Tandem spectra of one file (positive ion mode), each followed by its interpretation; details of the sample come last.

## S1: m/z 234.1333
[72.0447, 8] C3H6NO+ loss of C7H14O4
[81.0700, 7] C6H9+ loss of C4H11NO5
[84.9598, 7]
[86.0601, 10] C4H8NO+ loss of C6H12O4
[86.0965, 15] C5H12N+ loss of C5H8O5
[87.0441, 11] C4H7O2+ loss of C6H13NO3
[89.0598, 8] C4H9O2+ loss of C6H11NO3
[90.0550, 100] C3H8NO2+ loss of C7H12O3
[98.0237, 7] C4H4NO2+ loss of C6H16O3
[99.0805, 8] C6H11O+ loss of C4H9NO4
[103.0389, 17] C4H7O3+ loss of C6H13NO2
[104.0705, 16] C4H10NO2+ loss of C6H10O3
[109.0648, 16] C7H9O+ loss of C3H11NO4
[116.0343, 13] C4H6NO3+ loss of C6H14O2
[138.0914, 17] C8H12NO+ loss of C2H8O4
[198.1124, 35] C10H16NO3+ loss of 2 H2O
[216.1233, 32] C10H18NO4+ loss of H2O
[234.1333, 31] C10H20NO5+ (precursor)
Interpretation: Ion C10H20NO5+, likely [M+H]+ of C10H19NO5; structure open. tR 0.9 min.
Ranked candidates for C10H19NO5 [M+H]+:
- CC(O)C(C)(C)C(O)C(=O)NCCC(=O)O: 15%
- other: 85%

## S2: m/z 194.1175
[56.9653, 3]
[58.0656, 14] C3H8N+ loss of C8H8O2
[59.0496, 6] C3H7O+ loss of C8H9NO
[70.0654, 5] C4H8N+ loss of C7H8O2
[84.0809, 5] C5H10N+ loss of C6H6O2
[84.9597, 5]
[86.0965, 4] C5H12N+ loss of C6H4O2
[89.0597, 34]
[98.0600, 20] C5H8NO+ loss of C6H8O
[98.0964, 3] C6H12N+ loss of C5H4O2
[126.0548, 3] C6H8NO2+ loss of C5H8
[133.0859, 8]
[135.0441, 48] C8H7O2+ loss of C3H9N
[148.1119, 4] C10H14N+ loss of CH2O2
[152.0707, 7] C8H10NO2+ loss of C3H6
[176.1069, 5] C11H14NO+ loss of H2O
[191.9413, 7]
[194.1175, 100] C11H16NO2+ (precursor)
Interpretation: Composition C11H16NO2+; not identified further. Possibly formed in the source. tR 1.8 min.

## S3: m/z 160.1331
[55.0547, 8] C4H7+ loss of C4H11NO2
[57.0339, 6] C3H5O+ loss of C5H13NO
[69.0701, 27] C5H9+ loss of C3H9NO2
[71.0494, 16] C4H7O+ loss of C4H11NO
[72.0810, 35] C4H10N+ loss of C4H8O2
[73.0650, 26] C4H9O+ loss of C4H9NO
[74.0602, 8] C3H8NO+ loss of C5H10O
[86.0601, 16] C4H8NO+ loss of C4H10O
[86.0964, 56] C5H12N+ loss of C3H6O2
[87.0804, 19] C5H11O+ loss of C3H7NO
[90.0549, 6] C3H8NO2+ loss of C5H10
[90.0913, 100] C4H12NO+ loss of C4H6O
[100.0756, 7] C5H10NO+ loss of C3H8O
[104.1069, 91] C5H14NO+ loss of C3H4O
[113.9636, 7]
[139.0515, 5]
[142.1226, 41] C8H16NO+ loss of H2O
[160.1331, 27] C8H18NO2+ (precursor)
Interpretation: Composition C8H18NO2+; not identified further. tR 0.8 min.

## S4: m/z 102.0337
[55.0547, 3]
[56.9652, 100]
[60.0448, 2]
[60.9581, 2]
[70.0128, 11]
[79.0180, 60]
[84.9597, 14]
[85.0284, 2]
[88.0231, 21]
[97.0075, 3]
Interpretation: Unknown. tR 1.1 min.

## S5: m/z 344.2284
[70.0654, 29]
[71.0494, 10] C4H7O+
[86.0966, 13]
[87.0441, 25] C4H7O2+
[89.0597, 100] C4H9O2+
[103.0390, 17] C4H7O3+
[116.0705, 9]
[131.0702, 11] C6H11O3+
[133.0859, 76]
[163.0962, 11] C7H15O4+ loss of C7H19NO4
[175.0969, 7] C8H15O4+ loss of C6H19NO4
[177.1123, 14] C8H17O4+ loss of C6H17NO4
[185.0927, 6]
[232.9282, 15]
[238.0385, 52]
[250.9382, 9]
[256.0486, 21]
[327.2007, 20] C14H31O8+ loss of NH3
Interpretation: Composition C14H34NO8+; not identified further. Likely class: Organooxygen compounds. tR 1.6 min.

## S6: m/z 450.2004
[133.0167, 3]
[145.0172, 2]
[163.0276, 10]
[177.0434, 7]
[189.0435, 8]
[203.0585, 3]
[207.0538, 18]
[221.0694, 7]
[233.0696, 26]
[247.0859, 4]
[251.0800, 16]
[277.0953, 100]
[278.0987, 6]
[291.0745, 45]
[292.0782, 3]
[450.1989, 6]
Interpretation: No annotation. tR 0.8 min.

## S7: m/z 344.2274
[70.0654, 23]
[72.0811, 16]
[84.0809, 13]
[85.0285, 7] C4H5O2+
[86.0964, 15]
[87.0440, 14] C4H7O2+
[89.0597, 100] C4H9O2+
[100.0756, 6]
[116.0706, 9]
[133.0858, 58]
[136.0761, 11]
[159.1491, 16]
[177.1121, 15] C8H17O4+ loss of C6H17NO4
[182.1152, 20]
[183.1189, 17]
[184.1206, 15]
[230.0697, 17]
[327.2001, 23] C14H31O8+ loss of NH3
Interpretation: Composition C14H34NO8+; not identified further. Likely class: Organooxygen compounds. tR 0.9 min.

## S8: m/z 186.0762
[55.9349, 8]
[56.9652, 8]
[70.0654, 7] C4H8N+ loss of C4H4O4
[84.0445, 37] C4H6NO+ loss of C4H6O3
[84.9598, 45]
[86.0965, 15] C5H12N+ loss of C3O4
[98.0600, 15] C5H8NO+ loss of C3H4O3
[102.9703, 10]
[124.0393, 13] C6H6NO2+ loss of C2H6O2
[126.0550, 100] C6H8NO2+ loss of C2H4O2
[128.1070, 10]
[140.1435, 10]
[144.0655, 28] C6H10NO3+ loss of C2H2O
[145.1335, 11]
[163.9405, 9]
[168.0653, 9] C8H10NO3+ loss of H2O
[168.1381, 7]
[186.0763, 13] C8H12NO4+ (precursor)
Interpretation: Composition C8H12NO4+; not identified further. tR 1.3 min.
Ranked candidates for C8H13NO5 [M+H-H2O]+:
- CC(=O)NC1C2OCC(O2)C(O)C1O: 17%
- other: 83%

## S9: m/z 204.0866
[56.9653, 31]
[60.0448, 27] C2H6NO+ loss of C6H8O4
[70.0654, 20] C4H8N+ loss of C4H6O5
[72.0446, 15] C3H6NO+ loss of C5H8O4
[72.0811, 13] C4H10N+ loss of C4H4O5
[84.0445, 61] C4H6NO+ loss of C4H8O4
[84.9598, 47]
[86.0965, 36] C5H12N+ loss of C3H2O5
[90.0549, 55] C3H8NO2+ loss of C5H6O3
[126.0550, 100] C6H8NO2+ loss of C2H6O3
[138.0550, 20] C7H8NO2+ loss of CH6O3
[144.0658, 16] C6H10NO3+ loss of C2H4O2
[144.1021, 13]
[185.1366, 18]
[186.0759, 14] C8H12NO4+ loss of H2O
[186.1124, 51]
[188.0709, 18]
[191.9413, 14]
Interpretation: Composition C8H14NO5+; not identified further. tR 1.5 min.

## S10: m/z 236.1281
[55.9348, 14]
[70.0654, 7] C4H8N+ loss of C9H10O3
[84.0808, 7] C5H10N+ loss of C8H8O3
[87.0441, 7] C4H7O2+ loss of C9H11NO
[103.0390, 9] C4H7O3+ loss of C9H11N
[119.0729, 17] C8H9N+•
[120.0809, 8] C8H10N+ loss of C5H8O3
[169.9327, 6]
[172.1120, 11] C12H14N+ loss of CH2O2 + H2O
[183.9120, 13]
[190.1225, 100] C12H16NO+ loss of CH2O2
[201.9225, 11]
[203.9385, 8]
[212.9640, 6]
[213.9226, 47]
[214.0924, 10]
[231.9333, 6]
[236.1277, 19] C13H18NO3+ (precursor)
Interpretation: Ion C13H18NO3+, likely [M+H]+ of C13H17NO3; structure open. Likely class: Carboxylic acids and derivatives. tR 0.8 min.
Ranked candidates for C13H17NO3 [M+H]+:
- CC(=O)C(C)NC(Cc1ccccc1)C(=O)O (in silico): 11%
- other: 89%

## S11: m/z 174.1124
[57.0703, 34] C4H9+ loss of C4H7NO3
[72.0446, 11] C3H6NO+ loss of C5H10O2
[84.9598, 2]
[85.0649, 38] C5H9O+ loss of C3H7NO2
[86.0602, 4]
[86.0965, 2]
[90.0549, 100] C3H8NO2+ loss of C5H8O
[100.0756, 5] C5H10NO+ loss of C3H6O2
[114.0913, 10] C6H12NO+ loss of C2H4O2
[146.0413, 2]
[156.1020, 19] C8H14NO2+ loss of H2O
[174.1128, 3] C8H16NO3+ (precursor)
Interpretation: Ion C8H16NO3+, likely [M+H]+ of C8H15NO3; structure open. Likely class: Carboxylic acids and derivatives. tR 1.2 min.

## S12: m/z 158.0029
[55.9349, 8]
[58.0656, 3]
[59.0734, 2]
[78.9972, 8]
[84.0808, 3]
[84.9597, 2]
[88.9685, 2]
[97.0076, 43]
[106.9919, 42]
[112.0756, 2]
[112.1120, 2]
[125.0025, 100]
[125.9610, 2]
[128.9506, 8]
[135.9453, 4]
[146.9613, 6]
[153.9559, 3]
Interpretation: Unknown. tR 1.8 min.

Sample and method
Organism: Homo sapiens
Acquired on: Q Exactive
Study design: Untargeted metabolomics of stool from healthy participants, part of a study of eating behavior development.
Clinical group: healthy
Material: stool
Method: C18 RP-UHPLC, Q Exactive, positive mode
Extract: ethanol-water (9:1)
Project: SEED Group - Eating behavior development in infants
Keywords: Metabolomics
